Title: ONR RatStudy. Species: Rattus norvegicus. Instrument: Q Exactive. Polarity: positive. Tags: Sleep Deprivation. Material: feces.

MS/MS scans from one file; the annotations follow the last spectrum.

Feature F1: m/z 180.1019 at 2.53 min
(56.965 163)
(97.992 97)
(107.086 98) C8H11+ (loss of C2H3NO2)
(117.070 143) C9H9+ (loss of CH5NO2)
(120.081 102) C8H10N+ (loss of C2H4O2)
(121.101 101) C9H13+ (loss of CHNO2)
(125.023 139)
(135.081 598) C9H11O+ (loss of CH3NO)
(138.092 130) C8H12NO+ (loss of C2H2O)
(180.102 1000) C10H14NO2+ precursor
Feature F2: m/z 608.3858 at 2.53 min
(87.044 128) C4H7O2+
(89.060 1000) C4H9O2+
(90.063 31)
(131.070 42)
(133.086 585) C6H13O3+
(134.089 31)
(175.097 26)
(177.112 156) C8H17O4+
(221.138 24) C10H21O5+
(447.348 28)
Feature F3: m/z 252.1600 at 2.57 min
(56.965 56)
(147.117 47) C11H15+
(193.086 54) C11H13O3+ (loss of C3H9N)
(206.154 435) C13H20NO+ (loss of CH2O2)
(207.102 93) C12H15O3+ (loss of C2H7N)
(207.158 65)
(234.149 420) C14H20NO2+ (loss of H2O)
(235.133 41) C14H19O3+ (loss of NH3)
(235.152 61)
(252.160 1000) C14H22NO3+ precursor
Feature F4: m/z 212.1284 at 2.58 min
(55.055 86) C4H7+
(83.086 86) C6H11+
(124.112 120) C8H14N+ (loss of C3H4O3)
(126.091 121) C7H12NO+ (loss of C4H6O2)
(138.128 146) C9H16N+ (loss of C2H2O3)
(152.107 131) C9H14NO+ (loss of C2H4O2)
(166.123 179) C10H16NO+ (loss of CH2O2)
(167.107 101) C10H15O2+ (loss of CH3NO)
(194.118 1000) C11H16NO2+ (loss of H2O)
(195.121 143)
Feature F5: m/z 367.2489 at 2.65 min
(81.070 393) C6H9+
(105.070 422) C8H9+
(107.086 474) C8H11+
(133.101 323) C10H13+
(145.101 314) C11H13+
(147.117 682) C11H15+
(295.205 426) C21H27O+ (loss of H8O4)
(313.215 517) C21H29O2+ (loss of 3 H2O)
(331.227 1000) C21H31O3+ (loss of 2 H2O)
(349.238 561) C21H33O4+ (loss of H2O)

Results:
F1 (180.1019): Ion formula C10H14NO2+; adduct and structure open. Possibly formed in the source.
F2 (608.3858): C26H54O14, [M+NH4]+: HO-PEG13-OH or an isomer (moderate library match). C(COCCOCCOCCOCCOCCOCCOCCOCCO)OCCOCCOCCOCCO
F3 (252.1600): Ion formula C14H22NO3+; adduct and structure open.
F4 (212.1284): Ion C11H18NO3+, likely [M+H]+ of C11H17NO3; structure open.
F5 (367.2489): Ion formula C21H35O5+; adduct and structure open. Likely class: Steroids and steroid derivatives.
